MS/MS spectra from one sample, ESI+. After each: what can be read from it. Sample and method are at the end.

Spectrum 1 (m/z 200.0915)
# tall, 25-100%
200.0917 [C9H14NO4+ (precursor)] / 182.0810 [C9H12NO3+ loss of H2O] / 140.0705 [C7H10NO2+ loss of C2H4O2] / 154.0862 [C8H12NO2+ loss of CH2O2] / 136.0756 [C8H10NO+ loss of CH2O2 + H2O] / 122.0600 [C7H8NO+ loss of C2H6O3] / 128.9508
# medium, 5-25%
146.9613 / 95.0492 [C6H7O+ loss of C3H7NO3] / 139.0753 [C8H11O2+ loss of CH3NO2] / 99.0441 [C5H7O2+ loss of C4H7NO2] / 164.0701 [C9H10NO2+ loss of 2 H2O] / 155.0701 [C8H11O3+ loss of CH3NO] / 182.0454 / 93.0699 [C7H9+ loss of C2H5NO4] / 137.0596 [C8H9O2+ loss of CH5NO2] / 97.0648 [C6H9O+ loss of C3H5NO3] / 135.0801 / 109.0649 [C7H9O+ loss of C2H5NO3] / 182.1169 / 135.9453 / 158.9611 / 181.0851 / 110.0602 [C6H8NO+ loss of C3H6O3] / 153.0910 / 111.0806 [C7H11O+ loss of C2H3NO3] / 123.0443 [C7H7O2+ loss of C2H7NO2] / 165.0909 / 74.0966 / 108.0807 [C7H10N+ loss of C2H4O4] / 181.1347 / 96.0442 [C5H6NO+ loss of C4H8O3] / 104.0706 [C4H10NO2+ loss of C5H4O2] / 100.0758 [C5H10NO+ loss of C4H4O3] / 141.0549 [C7H9O3+ loss of C2H5NO] / 70.0653 [C4H8N+ loss of C5H6O4]
-> Composition C9H14NO4+; not identified further. Estimated probability 0.96. Observed at 0.5 min.

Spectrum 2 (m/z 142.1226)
# tall, 25-100%
71.0858 [C5H11+ loss of C3H5NO] / 113.9637 / 99.0804 [C6H11O+ loss of C2H5N] / 79.0180 / 69.0702 [C5H9+ loss of C3H7NO] / 97.0648 [C6H9O+ loss of C2H7N]
# medium, 5-25%
88.0232 / 131.9743 / 125.0234 / 72.9374 / 120.0236 / 56.9652 / 71.0494 [C4H7O+ loss of C4H9N] / 95.0491 / 69.0337 [C4H5O+ loss of C4H11N] / 90.9477 / 73.0650 [C4H9O+ loss of C4H7N] / 97.0284 / 95.0855 [C7H11+ loss of CH5NO] / 57.0339 [C3H5O+ loss of C5H11N] / 81.0700 [C6H9+ loss of C2H7NO] / 107.0855 [C8H11+ loss of H2O + NH3] / 56.9427 / 85.0649 [C5H9O+ loss of C3H7N] / 55.0547 [C4H7+ loss of C4H9NO] / 119.0178 / 70.0128 / 125.0959 [C8H13O+ loss of NH3] / 113.0958 [C7H13O+ loss of CH3N] / 98.9753 / 125.0596 / 110.0123 / 55.0183 [C3H3O+ loss of C5H13N]
# short, 0-5%
67.0546 [C5H7+ loss of C3H9NO] / 115.0388 / 116.9859
-> Composition C8H16NO+; not identified further. Possibly formed in the source. Estimated probability 0.99. Observed at 1.5 min.

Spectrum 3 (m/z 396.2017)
# tall, 25-100%
167.0703 [C9H11O3+] / 137.0597 [C8H9O2+]
# medium, 5-25%
87.0440 [C4H7O2+] / 128.0706 / 70.0654 / 168.0742
# short, 0-5%
315.1208 / 84.0808 / 138.0636 / 179.0708 / 93.0700 / 303.1240 / 95.0492 / 140.0708 / 89.0593 / 134.9183 / 163.0742 / 102.0856 / 334.3071 / 181.0498 / 123.0441 / 87.8850 / 74.0604 / 296.1642 / 145.0051 / 302.2360
-> C20H30NO7+; most likely C20H26O7 as [M+NH4]+. No structure assigned. Estimated probability 0.92. Observed at 1.5 min.

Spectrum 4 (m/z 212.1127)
# tall, 25-100%
85.0285 [C4H5O2+ loss of C3H13NO4] / 145.0495 [C6H9O4+ loss of CH9NO2] / 194.0807 / 127.0390 [C6H7O3+ loss of CH11NO3] / 97.0283 [C5H5O2+ loss of C2H13NO4]
# medium, 5-25%
126.0549 / 87.0440 [C4H7O2+ loss of C3H11NO4] / 89.0597 [C4H9O2+ loss of C3H9NO4] / 70.0654 / 193.9299 / 91.0389 [C3H7O3+ loss of C4H11NO3] / 195.0764 / 163.0601 [C6H11O5+ loss of CH7NO] / 188.9249 / 109.0283 [C6H5O2+ loss of CH13NO4] / 193.0974 / 108.0443 / 69.0337 [C4H5O+ loss of C3H13NO5] / 166.0862 / 73.0287 [C3H5O2+ loss of C4H13NO4] / 113.9635 / 184.0970 / 168.0650 / 140.0338 / 61.0288 [C2H5O2+ loss of C5H13NO4] / 94.0652 / 99.0440 [C5H7O2+ loss of C2H11NO4] / 136.0754 / 133.0855 [C6H13O3+ loss of CH5NO3] / 152.0708 / 148.0757 / 177.0656 / 81.0337 [C5H5O+ loss of C2H13NO5] / 195.1117 / 80.0496 / 195.1237
-> Composition C7H18NO6+; not identified further. Class: Organooxygen compounds. Estimated probability 0.99. Observed at 0.3 min.

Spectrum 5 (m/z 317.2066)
# tall, 25-100%
84.0808 [C5H10N+] / 128.0705 [C6H10NO2+ loss of C9H19NO3] / 130.0862 [C6H12NO2+ loss of C9H17NO3] / 317.2073 [C15H29N2O5+ (precursor)] / 142.0861 [C7H12NO2+ loss of C8H17NO3]
# medium, 5-25%
186.0758 [C8H12NO4+ loss of C7H17NO] / 147.1127 [C6H15N2O2+ loss of C9H14O3] / 203.1027 [C8H15N2O4+ loss of C7H14O] / 98.0965 [C6H12N+] / 254.1740 [C14H24NO3+ loss of CH5NO2] / 87.0440 [C4H7O2+] / 140.0707 [C7H10NO2+ loss of C8H19NO3]
# short, 0-5%
129.1025 [C6H13N2O+ loss of C9H16O4] / 70.0655 [C4H8N+] / 82.0651 / 271.2018 / 141.0910 / 96.0808 / 85.0841 / 300.1799 / 86.0964 / 158.0810 / 99.0441 / 74.0966 / 116.0708 / 114.0916 / 97.0649 / 216.1233 / 127.0390 / 123.0436 / 112.0756 / 55.0548 / 72.0811 / 157.0968 / 83.0491 / 306.0581
-> C15H29N2O5+; most likely C15H28N2O5 as [M+H]+. No structure assigned. Class: Carboxylic acids and derivatives. Estimated probability 0.85. Observed at 1.1 min.

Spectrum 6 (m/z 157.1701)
# tall, 25-100%
157.1700 [C9H21N2+ (precursor)] / 140.1434 [C9H18N+ loss of NH3] / 58.0656 [C3H8N+ loss of C6H13N]
# medium, 5-25%
124.9374
# short, 0-5%
141.1468 / 84.0808 [C5H10N+ tetrahydropyridinium (piperidine type)] / 98.0963 / 140.1074 / 112.0868 / 111.0553 / 70.0654 / 113.0708 / 59.0689 / 139.0858 / 83.0856 [C6H11+ loss of C3H10N2] / 55.0546 [C4H7+ loss of C5H14N2] / 86.0600 / 84.9597
-> 4-Amino-2,2,6,6-tetramethylpyridine, C9H20N2, [M+H]+, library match (level 2). SMILES CC1(C)CC(N)CC(C)(C)N1 No standard was run, so an isomer is possible. Observed at 0.3 min.

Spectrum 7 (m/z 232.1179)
# tall, 25-100%
128.0705 [C6H10NO2+ loss of C4H8O3] / 232.1179 [C10H18NO5+ (precursor)] / 86.0964 [C5H12N+ loss of C5H6O5] / 174.0760 [C7H12NO4+ loss of C3H6O] / 186.1123 [C9H16NO3+ loss of CH2O2] / 168.1018 [C9H14NO2+ loss of CH2O2 + H2O] / 72.0810 [C4H10N+ loss of C6H8O5]
# medium, 5-25%
214.1068 [C10H16NO4+ loss of H2O] / 156.0657 [C7H10NO3+ loss of C3H8O2] / 114.0549 [C5H8NO2+ loss of C5H10O3] / 174.1122 [C8H16NO3+ loss of C2H2O2] / 186.0763 [C8H12NO4+ loss of C2H6O] / 101.0597 [C5H9O2+ loss of C5H9NO3] / 160.0603 [C6H10NO4+ loss of C4H8O] / 214.1431 / 196.0964 [C10H14NO3+ loss of 2 H2O] / 142.0500 [C6H8NO3+ loss of C4H10O2] / 82.0651 [C5H8N+ loss of C5H10O5] / 152.0708 [C8H10NO2+ loss of C2H8O3] / 214.0720 / 100.0755 [C5H10NO+ loss of C5H8O4] / 70.0654 [C4H8N+ loss of C6H10O5] / 168.0654 [C8H10NO3+ loss of C2H8O2] / 116.0708 [C5H10NO2+ loss of C5H8O3] / 86.0601 [C4H8NO+ loss of C6H10O4] / 87.0441 [C4H7O2+ loss of C6H11NO3] / 84.0808 [C5H10N+ loss of C5H8O5] / 156.1019 [C8H14NO2+ loss of C2H4O3] / 146.0811 [C6H12NO3+ loss of C4H6O2] / 129.1019 / 142.0862 [C7H12NO2+ loss of C3H6O3] / 81.0336 [C5H5O+ loss of C5H13NO4] / 84.0444 [C4H6NO+ loss of C6H12O4] / 170.0808 [C8H12NO3+ loss of C2H6O2] / 188.1642 / 172.0969 [C8H14NO3+ loss of C2H4O2]
-> C10H18NO5+; most likely C10H17NO5 as [M+H]+. No structure assigned. Estimated probability 0.92. Observed at 0.4 min.
Ranked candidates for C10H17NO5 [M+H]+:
CC(C)C(C(=O)O)N1CC(O)CC1C(=O)O, p=0.18
none of these, p=0.82

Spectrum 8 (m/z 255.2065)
# tall, 25-100%
255.2065 [C14H27N2O2+ (precursor)]
# medium, 5-25%
58.0656 [C3H8N+ loss of C11H19NO2] / 87.0441 [C4H7O2+ loss of C10H20N2] / 182.1176 [C10H16NO2+ loss of C4H11N] / 89.0598 / 124.0757 [C7H10NO+ loss of C7H17NO] / 123.1168 [C9H15+ loss of C5H12N2O2] / 133.0859 / 140.1434 [C9H18N+ loss of C5H9NO2] / 239.1489 / 238.1802 [C14H24NO2+ loss of NH3] / 116.0706 [C5H10NO2+ loss of C9H17N]
# short, 0-5%
237.1226 / 237.1573 / 70.0653 [C4H8N+ loss of C10H19NO2] / 236.1279 / 154.1224 [C9H16NO+ loss of C5H11NO] / 84.0810 [C5H10N+ loss of C9H17NO2] / 196.0966 / 131.0704 / 88.0474 / 219.1206 / 238.0350 / 101.0594 [C5H9O2+ loss of C9H18N2] / 155.0811 [C7H11N2O2+ loss of C7H16] / 193.0970 / 120.0805 [C8H10N+ loss of C6H17NO2] / 219.1494 / 238.1428 / 98.0600 [C5H8NO+ loss of C9H19NO] / 99.0439 [C5H7O2+ loss of C9H20N2] / 83.0492 [C5H7O+ loss of C9H20N2O] / 151.0963 / 96.0808 [C6H10N+ loss of C8H17NO2] / 110.0598 [C6H8NO+ loss of C8H19NO] / 169.0969 [C8H13N2O2+ loss of C6H14]
-> Composition C14H27N2O2+; not identified further. Estimated probability 0.97. Observed at 0.5 min.

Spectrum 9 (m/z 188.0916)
# tall, 25-100%
128.0706 [C6H10NO2+ loss of C2H4O2] / 142.0863 [C7H12NO2+ loss of CH2O2] / 188.0916 [C8H14NO4+ (precursor)] / 116.0705 [C5H10NO2+ loss of C3H4O2]
# medium, 5-25%
112.9998 / 72.0810 [C4H10N+ loss of C4H4O4] / 130.0499 [C5H8NO3+ loss of C3H6O] / 70.0654 [C4H8N+ loss of C4H6O4] / 124.0757 [C7H10NO+ loss of CH2O2 + H2O] / 84.0809 [C5H10N+ loss of C3H4O4] / 142.1225 / 82.0653 [C5H8N+ loss of C3H6O4] / 84.0445 [C4H6NO+ loss of C4H8O3] / 130.0861 [C6H12NO2+ loss of C2H2O2] / 129.0741 / 170.1173
# short, 0-5%
170.0806 [C8H12NO3+ loss of H2O] / 126.0912 / 160.0967 / 112.0757 / 138.0916 / 114.0550 / 100.0756 / 117.0740 / 86.0965 / 142.0499 / 96.0807 / 55.0546 / 85.0284 / 98.0600 / 87.0439 / 128.1067 / 111.0440 / 86.0601 / 126.0547 / 83.0494
-> Composition C8H14NO4+; not identified further. Estimated probability 1.00. Observed at 0.3 min.

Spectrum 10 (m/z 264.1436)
# tall, 25-100%
200.1280 [C10H18NO3+ loss of CH2O2 + H2O] / 246.1334 [C11H20NO5+ loss of H2O] / 218.1387 [C10H20NO4+ loss of CH2O2] / 228.1230 [C11H18NO4+ loss of 2 H2O] / 86.0965 [C5H12N+ loss of C6H10O6] / 128.1069 [C7H14NO+ loss of C4H8O5] / 132.1019 [C6H14NO2+ loss of C5H8O4] / 264.1443 [C11H22NO6+ (precursor)]
# medium, 5-25%
182.1175 [C10H16NO2+ loss of CH6O4] / 174.1126 / 131.0576 / 87.0440 / 88.0393 / 98.0965 [C6H12N+ loss of C5H10O6] / 115.0390 / 210.1123 [C11H16NO3+ loss of 3 H2O] / 97.0284 [C5H5O2+ loss of C6H17NO4] / 166.0728 / 201.1322
# short, 0-5%
247.1367 / 70.0653 / 164.1071 [C10H14NO+ loss of CH8O5] / 144.1019 [C7H14NO2+ loss of C4H8O4] / 69.0338 / 85.0284 [C4H5O2+ loss of C7H17NO4] / 114.0548 / 87.0315 / 190.0706 / 229.1257 / 219.1413 / 69.0702 [C5H9+ loss of C6H13NO6] / 73.0286 / 154.0497 / 118.0498 / 133.0496 / 101.0596
-> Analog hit: a known compound | CC(C)(C)C(N)C(=O)OCC(=O)C(O)C(O)C(O)CO | [M+H]+ | delta -30.0106 | -CH2O. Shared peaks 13, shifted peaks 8. Formula C11H21NO6, [M+H]+. The link is tentative. Observed at 0.4 min.

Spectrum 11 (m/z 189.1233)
# tall, 25-100%
86.0965 [C5H12N+ loss of C3H5NO3] / 132.1019 [C6H14NO2+ loss of C2H3NO] / 143.1179 [C7H15N2O+ loss of CH2O2]
# medium, 5-25%
126.0913 [C7H12NO+ loss of CH5NO2] / 93.0699 [C7H9+ loss of CH8N2O3] / 144.1021 [C7H14NO2+ loss of CH3NO] / 75.0555 / 125.0596 [C7H9O2+ loss of CH8N2O] / 135.0805 / 83.0492 [C5H7O+ loss of C3H10N2O2] / 71.0494 / 172.0967 / 101.0597 [C5H9O2+ loss of C3H8N2O] / 81.0700 [C6H9+ loss of C2H8N2O3] / 87.0440
# short, 0-5%
111.0805 [C7H11O+ loss of CH6N2O2] / 153.0912 / 85.0284 / 95.0128 / 55.0547 / 115.0390 [C5H7O3+ loss of C3H10N2] / 166.9431 / 69.0701 / 86.0602 [C4H8NO+ loss of C4H9NO2] / 100.0759 [C5H10NO+ loss of C3H7NO2] / 97.0651 [C6H9O+ loss of C2H8N2O2] / 107.0855 / 95.0493 [C6H7O+ loss of C2H10N2O2] / 91.0540 / 72.0445 / 113.0592 / 189.1242 [C8H17N2O3+ (precursor)] / 79.0544 / 69.0338 / 111.0439 [C6H7O2+ loss of C2H10N2O] / 143.0703 [C7H11O3+ loss of CH6N2]
-> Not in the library, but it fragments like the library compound (CCC(=O)NC(CC(C)C)C(=O)O) offset by +0.9952 = +N -CH. 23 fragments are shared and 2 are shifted. Formula C8H16N2O3, [M+H]+. The link is tentative. Observed at 0.5 min.

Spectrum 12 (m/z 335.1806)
# tall, 25-100%
139.0753 [C8H11O2+ loss of C6H16N2O5] / 317.1702 [C14H25N2O6+ loss of H2O] / 257.1493 [C12H21N2O4+ loss of C2H6O3] / 138.0913 [C8H12NO+ loss of C6H15NO6] / 121.0647 [C8H9O+] / 180.1017 [C10H14NO2+ loss of C4H13NO5] / 275.1596 [C12H23N2O5+ loss of C2H4O2] / 137.0596 [C8H9O2+ loss of C6H18N2O5]
# medium, 5-25%
156.1019 [C8H14NO2+ loss of C6H13NO5] / 299.1603 [C14H23N2O5+ loss of 2 H2O] / 157.0860 [C8H13O3+ loss of C6H14N2O4] / 239.1385 [C12H19N2O3+ loss of C2H8O4] / 198.1122 [C10H16NO3+ loss of C4H11NO4] / 84.0807 [C5H10N+] / 60.0448 [C2H6NO+] / 128.0706 [C6H10NO2+] / 120.0808 [C8H10N+] / 82.0651 [C5H8N+] / 197.1281 [C10H17N2O2+ loss of C4H10O5] / 98.0602 [C5H8NO+] / 112.0759 [C6H10NO+] / 70.0652 [C4H8N+] / 173.1287 [C8H17N2O2+ loss of C6H10O5] / 86.0600 [C4H8NO+] / 215.1393 [C10H19N2O3+ loss of C4H8O4] / 140.0704 [C7H10NO2+ loss of C7H17NO5] / 95.0491 [C6H7O+] / 201.1233 [C9H17N2O3+ loss of C5H10O4] / 124.0756 [C7H10NO+] / 86.0964 [C5H12N+] / 179.1183 [C10H15N2O+ loss of C4H12O6] / 318.1735 / 97.0647 [C6H9O+] / 142.0861 [C7H12NO2+ loss of C7H15NO5] / 109.0647 [C7H9O+] / 94.0652 [C6H8N+]
-> C14H27N2O7+; most likely C14H26N2O7 as [M+H]+. No structure assigned. Class: Carboxylic acids and derivatives. Estimated probability 0.97. Observed at 0.5 min.

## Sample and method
Source given for the study: environmental samples
MS platform: Q Exactive
Preparation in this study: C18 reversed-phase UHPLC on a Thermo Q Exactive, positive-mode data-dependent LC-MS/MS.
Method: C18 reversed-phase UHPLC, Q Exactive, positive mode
Dataset: EMP 500 Metabolomics
